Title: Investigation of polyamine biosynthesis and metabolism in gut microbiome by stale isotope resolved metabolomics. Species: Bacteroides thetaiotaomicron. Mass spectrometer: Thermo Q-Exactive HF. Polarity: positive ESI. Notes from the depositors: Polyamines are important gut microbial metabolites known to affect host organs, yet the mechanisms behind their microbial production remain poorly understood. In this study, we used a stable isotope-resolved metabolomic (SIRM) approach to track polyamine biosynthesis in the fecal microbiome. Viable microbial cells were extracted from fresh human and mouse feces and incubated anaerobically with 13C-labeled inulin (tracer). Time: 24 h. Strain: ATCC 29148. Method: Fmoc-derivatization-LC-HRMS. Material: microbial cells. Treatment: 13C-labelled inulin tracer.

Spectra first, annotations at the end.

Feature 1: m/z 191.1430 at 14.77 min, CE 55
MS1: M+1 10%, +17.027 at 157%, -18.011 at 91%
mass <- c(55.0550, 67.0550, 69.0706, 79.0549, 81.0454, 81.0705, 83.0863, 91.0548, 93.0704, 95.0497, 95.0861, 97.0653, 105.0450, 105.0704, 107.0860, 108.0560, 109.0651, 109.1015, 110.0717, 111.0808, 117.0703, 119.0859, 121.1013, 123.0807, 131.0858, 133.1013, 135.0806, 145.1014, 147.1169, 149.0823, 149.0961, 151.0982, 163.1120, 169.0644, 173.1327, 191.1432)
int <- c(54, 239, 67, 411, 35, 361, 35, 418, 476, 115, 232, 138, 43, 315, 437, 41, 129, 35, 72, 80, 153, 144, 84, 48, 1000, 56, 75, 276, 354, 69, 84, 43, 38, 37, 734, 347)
ion <- c("C4H7+", "C5H7+", "C5H9+", "C6H7+", NA, "C6H9+", NA, "C7H7+", "C7H9+ (C6H10O lost)", "C6H7O+ (C7H12 lost)", "C7H11+ (C6H8O lost)", "C6H9O+ (C7H10 lost)", NA, "C8H9+ (C5H10O lost)", "C8H11+ (C5H8O lost)", NA, "C7H9O+ (C6H10 lost)", NA, NA, "C7H11O+ (C6H8 lost)", "C9H9+ (C4H10O lost)", "C9H11+ (C4H8O lost)", "C9H13+ (C4H6O lost)", "C8H11O+ (C5H8 lost)", "C10H11+ (C3H8O lost)", "C10H13+ (C3H6O lost)", "C9H11O+ (C4H8 lost)", "C11H13+ (C2H6O lost)", "C11H15+ (C2H4O lost)", NA, "C10H13O+ (C3H6 lost)", NA, NA, NA, "C13H17+ (H2O lost)", "C13H19O+ (precursor)")
Feature 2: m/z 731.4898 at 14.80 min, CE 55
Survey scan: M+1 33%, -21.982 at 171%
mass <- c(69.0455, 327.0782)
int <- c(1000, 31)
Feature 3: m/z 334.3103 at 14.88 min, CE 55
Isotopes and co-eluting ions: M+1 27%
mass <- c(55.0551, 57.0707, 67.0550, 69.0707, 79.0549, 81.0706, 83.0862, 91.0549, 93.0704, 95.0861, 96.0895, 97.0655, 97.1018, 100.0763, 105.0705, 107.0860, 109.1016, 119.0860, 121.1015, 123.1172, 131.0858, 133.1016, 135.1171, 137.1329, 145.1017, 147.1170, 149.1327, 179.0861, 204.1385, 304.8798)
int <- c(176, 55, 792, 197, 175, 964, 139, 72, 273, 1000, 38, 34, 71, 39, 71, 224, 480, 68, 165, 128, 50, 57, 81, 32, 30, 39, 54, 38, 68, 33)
ion <- c("C4H7+", "C4H9+", "C5H7+", "C5H9+", "C6H7+", "C6H9+", "C6H11+", "C7H7+", "C7H9+", "C7H11+", NA, NA, "C7H13+", NA, "C8H9+", "C8H11+", "C8H13+", "C9H11+", "C9H13+", "C9H15+", "C10H11+", "C10H13+", "C10H15+", NA, NA, NA, "C11H17+", NA, NA, NA)
Feature 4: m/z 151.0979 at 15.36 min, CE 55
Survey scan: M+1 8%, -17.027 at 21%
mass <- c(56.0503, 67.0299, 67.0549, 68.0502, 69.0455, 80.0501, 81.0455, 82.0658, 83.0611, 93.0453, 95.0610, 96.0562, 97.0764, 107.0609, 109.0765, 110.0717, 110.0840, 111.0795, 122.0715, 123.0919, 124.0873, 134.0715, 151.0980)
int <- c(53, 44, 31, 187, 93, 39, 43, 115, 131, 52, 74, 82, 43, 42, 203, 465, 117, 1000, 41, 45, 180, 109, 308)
ion <- c("C3H6N+ (C4H5N3 lost)", "C3H3N2+ (C4H8N2 lost)", NA, "C4H6N+ (C3H5N3 lost)", "C3H5N2+ (C4H6N2 lost)", NA, "C4H5N2+ (C3H6N2 lost)", "C5H8N+ (C2H3N3 lost)", "C4H7N2+ (C3H4N2 lost)", "C5H5N2+ (C2H6N2 lost)", "C5H7N2+ (C2H4N2 lost)", "C4H6N3+ (C3H5N lost)", "C5H9N2+ (C2H2N2 lost)", "C6H7N2+ (CH4N2 lost)", "C6H9N2+ (CH2N2 lost)", "C5H8N3+ (C2H3N lost)", NA, NA, "C6H8N3+ (CH3N lost)", NA, "C6H10N3+ (HCN lost)", "C7H8N3+ (NH3 lost)", "C7H11N4+ (precursor)")
Feature 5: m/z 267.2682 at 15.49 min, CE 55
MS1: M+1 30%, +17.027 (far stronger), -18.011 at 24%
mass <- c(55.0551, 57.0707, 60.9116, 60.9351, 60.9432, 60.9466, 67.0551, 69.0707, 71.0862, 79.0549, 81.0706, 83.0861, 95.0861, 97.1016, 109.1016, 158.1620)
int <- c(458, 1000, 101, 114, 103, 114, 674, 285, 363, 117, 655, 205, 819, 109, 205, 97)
ion <- c("C4H7+", "C4H9+", NA, NA, NA, NA, "C5H7+", "C5H9+", "C5H11+", "C6H7+", "C6H9+", "C6H11+", "C7H11+", "C7H13+", "C8H13+", NA)
Feature 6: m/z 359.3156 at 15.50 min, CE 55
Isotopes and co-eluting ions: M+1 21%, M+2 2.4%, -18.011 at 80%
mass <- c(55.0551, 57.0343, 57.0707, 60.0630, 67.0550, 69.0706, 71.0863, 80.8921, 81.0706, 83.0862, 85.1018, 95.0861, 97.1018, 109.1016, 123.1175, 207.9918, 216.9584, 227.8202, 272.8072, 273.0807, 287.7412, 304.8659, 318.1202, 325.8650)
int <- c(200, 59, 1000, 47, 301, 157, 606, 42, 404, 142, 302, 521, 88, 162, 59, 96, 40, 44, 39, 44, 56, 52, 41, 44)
ion <- c("C4H7+", "C3H5O+", "C4H9+", NA, "C5H7+", "C5H9+", "C5H11+", NA, "C6H9+", "C6H11+", "C6H13+", "C7H11+", "C7H13+", "C8H13+", "C9H15+", NA, NA, NA, NA, NA, NA, NA, NA, NA)
Feature 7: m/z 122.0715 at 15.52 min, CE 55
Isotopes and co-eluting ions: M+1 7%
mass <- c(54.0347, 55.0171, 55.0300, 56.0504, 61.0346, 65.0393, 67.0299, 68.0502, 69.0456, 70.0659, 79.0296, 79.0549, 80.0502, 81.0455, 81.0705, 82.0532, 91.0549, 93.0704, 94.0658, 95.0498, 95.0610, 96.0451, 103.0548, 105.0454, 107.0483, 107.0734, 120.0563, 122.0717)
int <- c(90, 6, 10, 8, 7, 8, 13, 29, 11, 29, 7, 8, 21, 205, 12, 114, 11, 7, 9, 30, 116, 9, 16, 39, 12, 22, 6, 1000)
ion <- c("C3H4N+ (C3H4N2 lost)", NA, "C2H3N2+ (C4H5N lost)", NA, NA, NA, "C3H3N2+ (C3H5N lost)", "C4H6N+ (C2H2N2 lost)", "C3H5N2+ (C3H3N lost)", NA, NA, NA, "C5H6N+ (CH2N2 lost)", "C4H5N2+ (C2H3N lost)", NA, NA, NA, NA, NA, NA, "C5H7N2+ (HCN lost)", NA, NA, "C6H5N2+ (NH3 lost)", NA, NA, NA, "C6H8N3+ (precursor)")
Feature 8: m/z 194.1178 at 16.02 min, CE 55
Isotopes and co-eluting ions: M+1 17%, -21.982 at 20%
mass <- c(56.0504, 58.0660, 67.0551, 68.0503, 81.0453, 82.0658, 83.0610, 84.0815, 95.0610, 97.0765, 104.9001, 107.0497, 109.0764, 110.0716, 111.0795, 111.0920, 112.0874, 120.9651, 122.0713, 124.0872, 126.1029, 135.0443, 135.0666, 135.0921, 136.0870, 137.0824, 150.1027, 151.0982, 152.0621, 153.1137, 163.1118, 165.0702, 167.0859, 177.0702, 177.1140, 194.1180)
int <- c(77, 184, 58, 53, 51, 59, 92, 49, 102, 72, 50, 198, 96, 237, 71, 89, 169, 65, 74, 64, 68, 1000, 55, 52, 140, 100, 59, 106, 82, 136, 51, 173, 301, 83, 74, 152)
ion <- c("C3H6N+", "C3H8N+", "C5H7+", "C4H6N+", NA, "C5H8N+", NA, "C5H10N+", NA, NA, NA, "C7H7O+ (C4H9NO lost)", NA, NA, NA, NA, NA, NA, NA, NA, NA, "C8H7O2+ (C3H9N lost)", NA, NA, NA, NA, NA, NA, NA, NA, NA, NA, NA, NA, NA, "C11H16NO2+ (precursor)")
Feature 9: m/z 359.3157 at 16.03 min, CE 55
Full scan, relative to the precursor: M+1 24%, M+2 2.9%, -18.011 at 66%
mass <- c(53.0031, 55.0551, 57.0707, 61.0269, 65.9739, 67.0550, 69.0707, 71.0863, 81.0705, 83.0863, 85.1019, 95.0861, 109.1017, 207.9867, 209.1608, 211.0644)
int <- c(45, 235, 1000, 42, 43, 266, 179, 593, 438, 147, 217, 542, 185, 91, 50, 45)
ion <- c("C3HO+", "C4H7+", "C4H9+", NA, NA, "C5H7+", "C5H9+", "C5H11+", "C6H9+", "C6H11+", "C6H13+", "C7H11+", "C8H13+", NA, NA, NA)
Feature 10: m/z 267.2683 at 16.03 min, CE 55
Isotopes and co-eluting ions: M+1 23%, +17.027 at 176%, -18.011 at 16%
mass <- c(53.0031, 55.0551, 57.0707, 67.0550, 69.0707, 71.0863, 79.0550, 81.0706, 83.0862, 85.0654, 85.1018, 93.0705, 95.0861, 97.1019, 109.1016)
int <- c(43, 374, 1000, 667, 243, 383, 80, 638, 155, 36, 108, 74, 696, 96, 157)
ion <- c(NA, "C4H7+", "C4H9+", "C5H7+", "C5H9+", "C5H11+", "C6H7+", "C6H9+", "C6H11+", NA, "C6H13+", "C7H9+", "C7H11+", "C7H13+", "C8H13+")
Feature 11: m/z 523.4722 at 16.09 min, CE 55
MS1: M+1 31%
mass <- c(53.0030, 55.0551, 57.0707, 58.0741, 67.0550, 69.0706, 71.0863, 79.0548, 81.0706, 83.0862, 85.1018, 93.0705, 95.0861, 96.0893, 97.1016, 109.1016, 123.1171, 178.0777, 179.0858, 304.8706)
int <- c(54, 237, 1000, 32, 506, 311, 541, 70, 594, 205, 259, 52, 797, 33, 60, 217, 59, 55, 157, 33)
ion <- c("C3HO+", "C4H7+", "C4H9+", NA, "C5H7+", "C5H9+", "C5H11+", "C6H7+", "C6H9+", "C6H11+", "C6H13+", "C7H9+", "C7H11+", NA, "C7H13+", "C8H13+", "C9H15+", NA, NA, NA)
Feature 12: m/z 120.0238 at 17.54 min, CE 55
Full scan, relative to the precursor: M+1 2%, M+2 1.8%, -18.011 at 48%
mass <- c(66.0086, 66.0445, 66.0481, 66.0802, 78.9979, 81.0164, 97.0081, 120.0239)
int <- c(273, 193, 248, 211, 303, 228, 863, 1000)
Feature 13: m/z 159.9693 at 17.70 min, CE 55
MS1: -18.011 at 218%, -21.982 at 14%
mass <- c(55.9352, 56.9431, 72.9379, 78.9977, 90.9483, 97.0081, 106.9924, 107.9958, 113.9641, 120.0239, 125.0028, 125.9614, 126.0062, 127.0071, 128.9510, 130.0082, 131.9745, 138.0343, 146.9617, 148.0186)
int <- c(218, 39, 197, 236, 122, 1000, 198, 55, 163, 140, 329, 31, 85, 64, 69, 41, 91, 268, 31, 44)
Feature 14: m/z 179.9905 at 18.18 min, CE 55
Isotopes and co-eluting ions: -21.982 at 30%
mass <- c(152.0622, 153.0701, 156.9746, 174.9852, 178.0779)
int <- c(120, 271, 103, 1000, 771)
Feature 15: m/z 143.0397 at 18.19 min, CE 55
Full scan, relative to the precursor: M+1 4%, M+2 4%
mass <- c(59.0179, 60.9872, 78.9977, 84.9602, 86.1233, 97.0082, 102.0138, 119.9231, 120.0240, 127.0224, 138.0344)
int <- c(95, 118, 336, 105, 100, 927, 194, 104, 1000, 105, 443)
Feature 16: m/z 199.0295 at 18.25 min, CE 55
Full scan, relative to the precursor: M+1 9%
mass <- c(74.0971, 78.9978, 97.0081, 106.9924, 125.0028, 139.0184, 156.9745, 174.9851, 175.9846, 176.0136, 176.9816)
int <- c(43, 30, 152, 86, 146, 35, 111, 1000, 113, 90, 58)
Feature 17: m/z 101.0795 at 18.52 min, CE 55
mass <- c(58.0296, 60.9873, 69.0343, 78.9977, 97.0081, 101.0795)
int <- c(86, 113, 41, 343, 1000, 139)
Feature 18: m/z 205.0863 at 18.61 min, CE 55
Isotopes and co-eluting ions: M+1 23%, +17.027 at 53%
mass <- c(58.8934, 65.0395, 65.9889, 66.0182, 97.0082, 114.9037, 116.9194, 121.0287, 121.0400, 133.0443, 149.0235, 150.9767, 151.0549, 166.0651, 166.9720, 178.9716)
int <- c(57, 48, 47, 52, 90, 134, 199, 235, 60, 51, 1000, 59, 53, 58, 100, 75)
ion <- c(NA, "C5H5+", NA, NA, NA, NA, NA, "C7H5O2+ (C5H8O lost)", NA, NA, "C8H5O3+ (C4H8 lost)", NA, "C12H7+ (3 H2O lost)", NA, NA, NA)
Feature 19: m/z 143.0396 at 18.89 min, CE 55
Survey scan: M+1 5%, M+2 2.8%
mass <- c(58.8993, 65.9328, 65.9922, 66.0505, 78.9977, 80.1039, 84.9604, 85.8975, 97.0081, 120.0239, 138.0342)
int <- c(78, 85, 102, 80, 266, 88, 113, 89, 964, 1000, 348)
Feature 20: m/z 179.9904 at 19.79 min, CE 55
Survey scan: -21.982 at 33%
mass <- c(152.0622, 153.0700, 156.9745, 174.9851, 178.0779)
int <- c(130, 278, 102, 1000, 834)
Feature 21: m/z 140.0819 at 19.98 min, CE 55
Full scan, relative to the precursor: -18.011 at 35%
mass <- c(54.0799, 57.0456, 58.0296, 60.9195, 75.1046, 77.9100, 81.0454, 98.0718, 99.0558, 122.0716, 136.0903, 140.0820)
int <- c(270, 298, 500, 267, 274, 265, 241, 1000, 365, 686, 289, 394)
ion <- c(NA, "C2H5N2+ (C4H5NO lost)", "C2H4NO+ (C4H6N2 lost)", NA, NA, NA, "C4H5N2+ (C2H5NO lost)", "C4H8N3+ (C2H2O lost)", "C4H7N2O+ (C2H3N lost)", "C6H8N3+ (H2O lost)", NA, "C6H10N3O+ (precursor)")

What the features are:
1 (191.1430): The ion is C13H19O+.
2 (731.4898): Unknown.
3 (334.3103): The ion is C22H40NO+. Estimated probability 1.00.
4 (151.0979): The ion is C7H11N4+. Estimated probability 0.99.
5 (267.2682): The ion is C18H35O+. Likely class: Fatty Acyls. Estimated probability 1.00.
6 (359.3156): [M+H]+ of MG 18:0, C21H42O4; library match, given at the level the spectrum supports.
7 (122.0715): The ion is C6H8N3+. Estimated probability 1.00.
8 (194.1178): The ion is C11H16NO2+. Estimated probability 0.96.
9 (359.3157): Lipid MG 18:0 (C21H42O4, [M+H]+); chains and positions are not fixed. Estimated probability 0.92.
10 (267.2683): The ion is C18H35O+. Estimated probability 1.00.
11 (523.4722): C33H63O4+; most likely C33H64O5 as [M+H-H2O]+. No structure assigned. Estimated probability 0.92.
12 (120.0238): Not annotated.
13 (159.9693): Not annotated.
14 (179.9905): No confident match or formula.
15 (143.0397): Unassigned.
16 (199.0295): Unknown.
17 (101.0795): No annotation.
18 (205.0863): The ion is C12H13O3+. Estimated probability 0.96.
Structure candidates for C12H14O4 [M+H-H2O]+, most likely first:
Monobutyl phthalate, CCCCOC(=O)c1ccccc1C(=O)O 0.13
none of these 0.87
19 (143.0396): Not annotated.
20 (179.9904): No confident match or formula.
21 (140.0819): The ion is C6H10N3O+.
